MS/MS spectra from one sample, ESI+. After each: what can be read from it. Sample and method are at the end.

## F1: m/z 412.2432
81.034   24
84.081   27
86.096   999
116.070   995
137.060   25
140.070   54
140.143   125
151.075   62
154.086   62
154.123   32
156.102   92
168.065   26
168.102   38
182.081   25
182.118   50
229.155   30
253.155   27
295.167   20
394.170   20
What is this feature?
Ion C20H34N3O6+, likely [M+H]+ of C20H33N3O6; structure open. Likely class: Carboxylic acids and derivatives. (p = 0.94). Observed at 3.3 min.
Peaks:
  m/z 86.096 C5H12N+
  m/z 116.070 C5H10NO2+
  m/z 140.070 C7H10NO2+
  m/z 140.143 C9H18N+
  m/z 151.075 C9H11O2+
  m/z 154.086 C8H12NO2+
  m/z 156.102 C8H14NO2+
  m/z 182.118 C10H16NO2+

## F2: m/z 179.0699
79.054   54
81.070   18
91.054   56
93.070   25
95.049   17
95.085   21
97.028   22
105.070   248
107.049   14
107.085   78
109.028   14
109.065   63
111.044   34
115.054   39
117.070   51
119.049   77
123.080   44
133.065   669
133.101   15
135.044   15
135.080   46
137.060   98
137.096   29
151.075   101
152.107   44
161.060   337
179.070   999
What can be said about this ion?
Ion formula C10H11O3+; adduct and structure open. (p = 1.00). Observed at 3.3 min.
Peaks:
  m/z 79.054 C6H7+
  m/z 91.054 C7H7+ loss of C3H4O3
  m/z 105.070 C8H9+ loss of C2H2O3
  m/z 107.085 C8H11+ loss of C2O3
  m/z 109.065 C7H9O+ loss of C3H2O2
  m/z 111.044 C6H7O2+ loss of C4H4O
  m/z 115.054 C9H7+ loss of CH2O2 + H2O
  m/z 117.070 C9H9+ loss of CH2O3
  m/z 119.049 C8H7O+ loss of C2H4O2
  m/z 123.080 C8H11O+ loss of C2O2
  m/z 133.065 C9H9O+ loss of CH2O2
  m/z 135.080 C9H11O+ loss of CO2
  m/z 137.060 C8H9O2+ loss of C2H2O
  m/z 151.075 C9H11O2+ loss of CO
  m/z 161.060 C10H9O2+ loss of H2O
  m/z 179.070 C10H11O3+ (precursor)

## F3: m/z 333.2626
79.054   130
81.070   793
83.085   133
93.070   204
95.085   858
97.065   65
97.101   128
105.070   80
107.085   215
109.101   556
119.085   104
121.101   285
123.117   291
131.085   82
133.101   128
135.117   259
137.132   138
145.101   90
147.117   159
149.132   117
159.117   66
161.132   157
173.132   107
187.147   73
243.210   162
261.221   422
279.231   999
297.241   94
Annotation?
Ion C18H37O5+, likely [M+H]+ of C18H36O5; structure open. Likely class: Fatty Acyls. (p = 1.00). Observed at 3.5 min.
Peaks:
  m/z 79.054 C6H7+
  m/z 81.070 C6H9+
  m/z 83.085 C6H11+
  m/z 93.070 C7H9+
  m/z 95.085 C7H11+
  m/z 97.065 C6H9O+
  m/z 97.101 C7H13+
  m/z 105.070 C8H9+
  m/z 107.085 C8H11+
  m/z 109.101 C8H13+
  m/z 119.085 C9H11+
  m/z 121.101 C9H13+
  m/z 123.117 C9H15+
  m/z 131.085 C10H11+
  m/z 133.101 C10H13+
  m/z 135.117 C10H15+
  m/z 137.132 C10H17+
  m/z 145.101 C11H13+
  m/z 147.117 C11H15+
  m/z 149.132 C11H17+
  m/z 159.117 C12H15+
  m/z 161.132 C12H17+
  m/z 173.132 C13H17+
  m/z 243.210 C18H27+ loss of H10O5
  m/z 261.221 C18H29O+ loss of H8O4
  m/z 279.231 C18H31O2+ loss of 3 H2O
  m/z 297.241 C18H33O3+ loss of 2 H2O

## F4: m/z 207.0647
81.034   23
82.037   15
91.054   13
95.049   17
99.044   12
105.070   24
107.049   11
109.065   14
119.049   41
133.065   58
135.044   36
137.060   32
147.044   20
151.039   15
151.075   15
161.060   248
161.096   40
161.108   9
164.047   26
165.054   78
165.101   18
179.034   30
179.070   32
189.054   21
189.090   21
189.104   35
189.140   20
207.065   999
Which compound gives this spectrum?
Ion formula C11H11O4+; adduct and structure open. (p = 0.99). Observed at 3.1 min.
Peaks:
  m/z 81.034 C5H5O+
  m/z 91.054 C7H7+
  m/z 95.049 C6H7O+
  m/z 99.044 C5H7O2+
  m/z 105.070 C8H9+
  m/z 107.049 C7H7O+
  m/z 109.065 C7H9O+ loss of C4H2O3
  m/z 119.049 C8H7O+ loss of C3H4O3
  m/z 133.065 C9H9O+ loss of C2H2O3
  m/z 135.044 C8H7O2+ loss of C3H4O2
  m/z 137.060 C8H9O2+ loss of C3H2O2
  m/z 147.044 C9H7O2+ loss of C2H4O2
  m/z 151.039 C8H7O3+ loss of C3H4O
  m/z 151.075 C9H11O2+ loss of C2O2
  m/z 161.060 C10H9O2+ loss of CH2O2
  m/z 164.047 C9H8O3+•
  m/z 165.054 C9H9O3+ loss of C2H2O
  m/z 179.034 C9H7O4+ loss of C2H4
  m/z 179.070 C10H11O3+ loss of CO
  m/z 189.054 C11H9O3+ loss of H2O
  m/z 207.065 C11H11O4+ (precursor)

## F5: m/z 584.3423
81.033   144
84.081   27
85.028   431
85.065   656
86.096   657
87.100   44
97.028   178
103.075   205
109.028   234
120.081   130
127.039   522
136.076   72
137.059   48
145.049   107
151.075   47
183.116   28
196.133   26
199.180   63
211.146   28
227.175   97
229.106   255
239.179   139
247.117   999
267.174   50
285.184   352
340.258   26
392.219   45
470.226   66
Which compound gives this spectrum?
Ion formula C30H50NO10+; adduct and structure open. Likely class: Prenol lipids. (p = 0.99). Observed at 3.4 min.
Peaks:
  m/z 81.033 C5H5O+
  m/z 85.028 C4H5O2+
  m/z 85.065 C5H9O+
  m/z 97.028 C5H5O2+
  m/z 103.075 C5H11O2+
  m/z 109.028 C6H5O2+
  m/z 127.039 C6H7O3+
  m/z 137.059 C8H9O2+
  m/z 145.049 C6H9O4+
  m/z 151.075 C9H11O2+
  m/z 229.106 C11H17O5+
  m/z 239.179 C18H23+
  m/z 247.117 C11H19O6+
  m/z 267.174 C19H23O+
  m/z 285.184 C19H25O2+

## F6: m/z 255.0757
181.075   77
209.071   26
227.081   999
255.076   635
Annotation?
Ion C14H11N2O3+, likely [M+H]+ of C14H10N2O3; structure open. (p = 1.00). Observed at 3.4 min.
Peaks:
  m/z 181.075 C12H9N2+ loss of C2H2O3
  m/z 227.081 C13H11N2O2+ loss of CO
  m/z 255.076 C14H11N2O3+ (precursor)
Chance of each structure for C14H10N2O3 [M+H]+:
  9H-Pyrido(3,4-b)indole-3-carboxylic acid, 1-acetyl-, CC(=O)c1nc(C(=O)O)cc2c1[nH]c1ccccc12 15%
  O=C(O)c1cc2c([nH]c3ccccc32)c(C=CO)n1 (in silico) 5%
  5-methyl-4-oxo-1H-1,10-phenanthroline-2-carboxylic acid, Cc1cc2cccnc2c2[nH]c(C(=O)O)cc(=O)c12 3%
  something else 77%

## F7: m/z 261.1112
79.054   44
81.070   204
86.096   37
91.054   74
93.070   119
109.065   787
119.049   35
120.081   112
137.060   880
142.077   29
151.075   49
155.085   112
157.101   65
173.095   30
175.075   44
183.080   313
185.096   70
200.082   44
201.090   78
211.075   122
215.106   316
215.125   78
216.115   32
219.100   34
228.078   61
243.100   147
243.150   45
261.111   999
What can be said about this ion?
Formula C15H16O4 ([M+H]+), rings plus double bonds: 8. No structure assigned. Observed at 3.2 min.
Peaks:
  m/z 79.054 C6H7+
  m/z 81.070 C6H9+
  m/z 91.054 C7H7+
  m/z 93.070 C7H9+
  m/z 109.065 C7H9O+
  m/z 137.060 C8H9O2+
  m/z 151.075 C9H11O2+
  m/z 155.085 C12H11+
  m/z 157.101 C12H13+
  m/z 175.075 C11H11O2+ loss of C4H6O2
  m/z 183.080 C13H11O+ loss of C2H6O3
  m/z 185.096 C13H13O+ loss of C2H4O3
  m/z 201.090 C13H13O2+ loss of C2H4O2
  m/z 211.075 C14H11O2+ loss of CH6O2
  m/z 215.106 C14H15O2+ loss of CH2O2
  m/z 243.100 C15H15O3+ loss of H2O
  m/z 261.111 C15H17O4+ (precursor)

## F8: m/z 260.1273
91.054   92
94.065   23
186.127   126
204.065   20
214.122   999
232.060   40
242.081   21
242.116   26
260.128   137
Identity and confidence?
Ion formula C15H18NO3+; adduct and structure open. (p = 1.00). Observed at 3.2 min.
Peaks:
  m/z 91.054 C7H7+
  m/z 186.127 C13H16N+ loss of C2H2O3
  m/z 214.122 C14H16NO+ loss of CH2O2
  m/z 260.128 C15H18NO3+ (precursor)

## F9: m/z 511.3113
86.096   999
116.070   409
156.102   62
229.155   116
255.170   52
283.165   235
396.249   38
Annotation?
Ion C25H43N4O7+, likely [M+H]+ of C25H42N4O7; structure open. (p = 0.98). Observed at 3.5 min.
Peaks:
  m/z 86.096 C5H12N+
  m/z 116.070 C5H10NO2+
  m/z 156.102 C8H14NO2+
  m/z 229.155 C11H21N2O3+
  m/z 255.170 C13H23N2O3+
  m/z 283.165 C14H23N2O4+

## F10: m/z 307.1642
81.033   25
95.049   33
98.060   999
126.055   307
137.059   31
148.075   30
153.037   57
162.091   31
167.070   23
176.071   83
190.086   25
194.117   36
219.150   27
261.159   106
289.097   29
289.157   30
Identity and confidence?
Ion C16H23N2O4+, likely [M+H]+ of C16H22N2O4; structure open. (p = 0.84). Observed at 3.2 min.
Peaks:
  m/z 98.060 C5H8NO+
  m/z 126.055 C6H8NO2+
  m/z 176.071 C10H10NO2+
  m/z 261.159 C15H21N2O2+ loss of CH2O2

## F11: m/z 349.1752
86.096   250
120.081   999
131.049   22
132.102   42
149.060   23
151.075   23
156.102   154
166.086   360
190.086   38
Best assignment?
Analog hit: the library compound | CCCC=CC(=O)NC(Cc1ccccc1)C(=O)O | [M+H]+ | delta +87.0320 | +C3H5NO2. Likely C18H24N2O5, observed as [M+H]+. Treat the relationship as a lead only. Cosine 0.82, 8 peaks. Observed at 3.4 min.
Peaks:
  m/z 86.096 C5H12N+
  m/z 120.081 C8H10N+
  m/z 131.049 C9H7O+
  m/z 149.060 C9H9O2+
  m/z 156.102 C8H14NO2+
  m/z 166.086 C9H12NO2+
  m/z 190.086 C11H12NO2+

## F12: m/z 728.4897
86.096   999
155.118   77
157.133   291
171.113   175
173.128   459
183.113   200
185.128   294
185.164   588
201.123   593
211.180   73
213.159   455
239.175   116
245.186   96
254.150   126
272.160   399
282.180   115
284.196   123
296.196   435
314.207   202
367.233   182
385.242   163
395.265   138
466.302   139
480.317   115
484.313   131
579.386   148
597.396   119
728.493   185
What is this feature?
Ion C35H66N7O9+, likely [M+H]+ of C35H65N7O9; structure open. (p = 0.99). Observed at 3.2 min.
Peaks:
  m/z 86.096 C5H12N+
  m/z 155.118 C8H15N2O+
  m/z 157.133 C8H17N2O+
  m/z 171.113 C8H15N2O2+
  m/z 173.128 C8H17N2O2+
  m/z 183.113 C9H15N2O2+
  m/z 185.128 C9H17N2O2+
  m/z 185.164 C10H21N2O+
  m/z 201.123 C9H17N2O3+
  m/z 211.180 C12H23N2O+
  m/z 213.159 C11H21N2O2+
  m/z 239.175 C13H23N2O2+
  m/z 245.186 C12H25N2O3+
  m/z 254.150 C12H20N3O3+
  m/z 272.160 C12H22N3O4+
  m/z 282.180 C14H24N3O3+
  m/z 284.196 C14H26N3O3+
  m/z 296.196 C15H26N3O3+
  m/z 314.207 C15H28N3O4+
  m/z 385.242 C17H37O9+
  m/z 395.265 C20H35N4O4+
  m/z 484.313 C23H42N5O6+
  m/z 728.493 C35H66N7O9+ (precursor)

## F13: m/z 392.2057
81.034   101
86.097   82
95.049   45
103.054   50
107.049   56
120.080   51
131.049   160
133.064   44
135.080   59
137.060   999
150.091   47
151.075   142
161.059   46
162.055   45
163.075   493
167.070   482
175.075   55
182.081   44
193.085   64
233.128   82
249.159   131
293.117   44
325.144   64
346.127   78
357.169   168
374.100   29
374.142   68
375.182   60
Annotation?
Ion C21H30NO6+, likely [M+NH4]+ of C21H26O6; structure open. (p = 0.95). Observed at 3.5 min.
Peaks:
  m/z 81.034 C5H5O+
  m/z 95.049 C6H7O+
  m/z 103.054 C8H7+
  m/z 107.049 C7H7O+
  m/z 131.049 C9H7O+
  m/z 133.064 C9H9O+
  m/z 135.080 C9H11O+
  m/z 137.060 C8H9O2+
  m/z 150.091 C9H12NO+
  m/z 151.075 C9H11O2+
  m/z 161.059 C10H9O2+
  m/z 162.055 C9H8NO2+
  m/z 163.075 C10H11O2+
  m/z 167.070 C9H11O3+
  m/z 175.075 C11H11O2+
  m/z 182.081 C9H12NO3+
  m/z 193.085 C11H13O3+
  m/z 293.117 C19H17O3+ loss of C2H13NO3
  m/z 325.144 C20H21O4+ loss of CH9NO2
  m/z 357.169 C21H25O5+ loss of H2O + NH3

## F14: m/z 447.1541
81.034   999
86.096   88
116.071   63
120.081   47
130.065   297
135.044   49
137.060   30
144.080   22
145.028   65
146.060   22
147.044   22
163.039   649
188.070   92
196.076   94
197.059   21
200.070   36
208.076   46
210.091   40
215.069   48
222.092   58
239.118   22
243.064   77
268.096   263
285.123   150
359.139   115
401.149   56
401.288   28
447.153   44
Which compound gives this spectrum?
Ion C25H23N2O6+, likely [M+H]+ of C25H22N2O6; structure open. Likely class: Carboxylic acids and derivatives. (p = 0.98). Observed at 3.5 min.
Peaks:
  m/z 81.034 C5H5O+
  m/z 86.096 C5H12N+
  m/z 116.071 C5H10NO2+
  m/z 120.081 C8H10N+
  m/z 130.065 C9H8N+
  m/z 135.044 C8H7O2+
  m/z 145.028 C9H5O2+
  m/z 163.039 C9H7O3+
  m/z 188.070 C11H10NO2+
  m/z 196.076 C13H10NO+
  m/z 208.076 C14H10NO+
  m/z 215.069 C13H11O3+
  m/z 222.092 C15H12NO+
  m/z 243.064 C14H11O4+
  m/z 268.096 C16H14NO3+
  m/z 285.123 C16H17N2O3+
  m/z 359.139 C22H19N2O3+ loss of C3H4O3
  m/z 401.149 C24H21N2O4+ loss of CH2O2
  m/z 447.153 C25H23N2O6+ (precursor)
Chance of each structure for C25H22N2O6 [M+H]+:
  O=C(O)C(Cc1c[nH]c2ccccc12)N(Cc1ccco1)C(=O)C=Cc1ccc(O)c(O)c1 (in silico) 22%
  something else 78%

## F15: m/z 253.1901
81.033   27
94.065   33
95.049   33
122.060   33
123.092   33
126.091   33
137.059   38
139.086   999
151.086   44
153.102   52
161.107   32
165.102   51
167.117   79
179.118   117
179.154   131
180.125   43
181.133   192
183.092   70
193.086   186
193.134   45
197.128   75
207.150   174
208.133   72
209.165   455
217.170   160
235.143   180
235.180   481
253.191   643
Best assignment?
Ion C14H25N2O2+, likely [M+H]+ of C14H24N2O2; structure open. (p = 0.76). Observed at 3.0 min.
Peaks:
  m/z 139.086 C7H11N2O+
  m/z 151.086 C8H11N2O+
  m/z 153.102 C8H13N2O+
  m/z 165.102 C9H13N2O+ loss of C5H12O
  m/z 167.117 C9H15N2O+ loss of C5H10O
  m/z 179.118 C10H15N2O+ loss of C4H10O
  m/z 179.154 C11H19N2+ loss of C3H6O2
  m/z 181.133 C10H17N2O+ loss of C4H8O
  m/z 193.134 C11H17N2O+ loss of C3H8O
  m/z 197.128 C10H17N2O2+ loss of C4H8
  m/z 207.150 C12H19N2O+ loss of C2H6O
  m/z 208.133 C12H18NO2+ loss of C2H7N
  m/z 209.165 C12H21N2O+ loss of C2H4O
  m/z 217.170 C14H21N2+ loss of 2 H2O
  m/z 235.180 C14H23N2O+ loss of H2O
  m/z 253.191 C14H25N2O2+ (precursor)

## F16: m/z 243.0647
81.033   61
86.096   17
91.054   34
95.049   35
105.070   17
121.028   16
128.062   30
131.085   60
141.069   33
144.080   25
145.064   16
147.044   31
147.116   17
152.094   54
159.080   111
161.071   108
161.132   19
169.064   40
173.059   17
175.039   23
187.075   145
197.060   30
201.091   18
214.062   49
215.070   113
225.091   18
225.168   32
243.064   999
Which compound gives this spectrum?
C14H11O4+ fits the precursor and fragments; [M+H]+ of C14H10O4. Structure not assigned. Observed at 3.4 min.
Peaks:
  m/z 81.033 C5H5O+
  m/z 91.054 C7H7+
  m/z 95.049 C6H7O+
  m/z 121.028 C7H5O2+
  m/z 128.062 C10H8+•
  m/z 141.069 C11H9+
  m/z 145.064 C10H9O+ loss of C4H2O3
  m/z 147.044 C9H7O2+ loss of C5H4O2
  m/z 159.080 C11H11O+ loss of C3O3
  m/z 169.064 C12H9O+ loss of C2H2O3
  m/z 173.059 C11H9O2+ loss of C3H2O2
  m/z 175.039 C10H7O3+ loss of C4H4O
  m/z 187.075 C12H11O2+ loss of C2O2
  m/z 197.060 C13H9O2+ loss of CH2O2
  m/z 214.062 C13H10O3+•
  m/z 215.070 C13H11O3+ loss of CO
  m/z 243.064 C14H11O4+ (precursor)

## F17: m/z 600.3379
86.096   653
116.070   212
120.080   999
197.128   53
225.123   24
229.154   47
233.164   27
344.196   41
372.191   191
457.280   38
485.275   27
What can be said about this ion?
Ion C31H46N5O7+, likely [M+H]+ of C31H45N5O7; structure open. Likely class: Polypeptides. (p = 0.99). Observed at 3.3 min.
Peaks:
  m/z 86.096 C5H12N+
  m/z 116.070 C5H10NO2+
  m/z 120.080 C8H10N+
  m/z 197.128 C10H17N2O2+
  m/z 229.154 C11H21N2O3+
  m/z 344.196 C19H26N3O3+
  m/z 372.191 C20H26N3O4+
Chance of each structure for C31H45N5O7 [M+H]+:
  CCC(C)C(NC(=O)C(Cc1ccccc1)NC(=O)C(CC(C)C)NC(=O)C1CCC(=O)N1)C(=O)N1CCCC1C(=O)O (in silico) 9%
  CCC(C)C(NC(=O)C1CCC(=O)N1)C(=O)NC(Cc1ccccc1)C(=O)NC(C(=O)N1CCCC1C(=O)O)C(C)CC (in silico) 7%
  something else 84%

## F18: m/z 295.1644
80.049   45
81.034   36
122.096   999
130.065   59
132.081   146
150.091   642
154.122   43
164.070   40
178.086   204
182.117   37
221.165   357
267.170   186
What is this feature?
Ion C15H23N2O4+, likely [M+H]+ of C15H22N2O4; structure open. (p = 0.83). Observed at 3.4 min.
Peaks:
  m/z 80.049 C5H6N+
  m/z 122.096 C8H12N+
  m/z 130.065 C9H8N+
  m/z 132.081 C9H10N+
  m/z 150.091 C9H12NO+
  m/z 154.122 C9H16NO+
  m/z 164.070 C9H10NO2+
  m/z 178.086 C10H12NO2+
  m/z 221.165 C13H21N2O+ loss of C2H2O3
  m/z 267.170 C14H23N2O3+ loss of CO

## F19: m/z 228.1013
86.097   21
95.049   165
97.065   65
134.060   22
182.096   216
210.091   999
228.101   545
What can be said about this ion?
Ion C14H14NO2+, likely [M+H]+ of C14H13NO2; structure open. (p = 0.85). Observed at 3.3 min.
Peaks:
  m/z 95.049 C6H7O+
  m/z 97.065 C6H9O+
  m/z 182.096 C13H12N+ loss of CH2O2
  m/z 210.091 C14H12NO+ loss of H2O
  m/z 228.101 C14H14NO2+ (precursor)

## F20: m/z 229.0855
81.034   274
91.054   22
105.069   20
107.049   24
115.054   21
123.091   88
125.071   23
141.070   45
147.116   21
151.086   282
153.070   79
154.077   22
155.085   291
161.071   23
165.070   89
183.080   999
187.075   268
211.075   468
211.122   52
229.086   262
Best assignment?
Ion C14H13O3+, likely [M+H]+ of C14H12O3; structure open. (p = 0.86). Observed at 3.2 min.
Peaks:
  m/z 81.034 C5H5O+
  m/z 141.070 C11H9+ loss of C3H4O3
  m/z 153.070 C12H9+ loss of C2H4O3
  m/z 155.085 C12H11+ loss of C2H2O3
  m/z 165.070 C13H9+ loss of CH2O2 + H2O
  m/z 183.080 C13H11O+ loss of CH2O2
  m/z 187.075 C12H11O2+ loss of C2H2O
  m/z 211.075 C14H11O2+ loss of H2O
  m/z 229.086 C14H13O3+ (precursor)

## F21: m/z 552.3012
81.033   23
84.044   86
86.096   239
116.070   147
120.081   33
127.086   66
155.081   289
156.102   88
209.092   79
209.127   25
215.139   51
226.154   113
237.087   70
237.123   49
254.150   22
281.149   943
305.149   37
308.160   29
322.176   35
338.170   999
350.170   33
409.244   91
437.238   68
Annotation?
Ion C26H42N5O8+, likely [M+H]+ of C26H41N5O8; structure open. Likely class: Carboxylic acids and derivatives. (p = 0.98). Observed at 3.1 min.
Peaks:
  m/z 84.044 C4H6NO+
  m/z 86.096 C5H12N+
  m/z 116.070 C5H10NO2+
  m/z 127.086 C6H11N2O+
  m/z 155.081 C7H11N2O2+
  m/z 156.102 C8H14NO2+
  m/z 209.092 C10H13N2O3+
  m/z 215.139 C10H19N2O3+
  m/z 226.154 C11H20N3O2+
  m/z 237.087 C11H13N2O4+
  m/z 237.123 C12H17N2O3+
  m/z 281.149 C14H21N2O4+
  m/z 338.170 C16H24N3O5+
  m/z 409.244 C20H33N4O5+
  m/z 437.238 C21H33N4O6+

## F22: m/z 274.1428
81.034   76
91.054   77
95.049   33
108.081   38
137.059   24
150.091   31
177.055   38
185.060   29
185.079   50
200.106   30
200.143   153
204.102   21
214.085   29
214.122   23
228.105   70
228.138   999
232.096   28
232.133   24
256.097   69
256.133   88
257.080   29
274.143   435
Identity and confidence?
Ion C16H20NO3+, likely [M+H]+ of C16H19NO3; structure open. (p = 0.78). Observed at 3.5 min.
Peaks:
  m/z 81.034 C5H5O+
  m/z 91.054 C7H7+
  m/z 200.143 C14H18N+ loss of C2H2O3
  m/z 228.138 C15H18NO+ loss of CH2O2
  m/z 256.133 C16H18NO2+ loss of H2O
  m/z 274.143 C16H20NO3+ (precursor)

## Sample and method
Acquired on: Q Exactive
Material: coffee stain extract
Method: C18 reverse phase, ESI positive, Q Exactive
Run type: standard
Extract: methanol-water (1:1)
Data set: phase2 1000 teeth
Tags: Teeth, Stains
Accession: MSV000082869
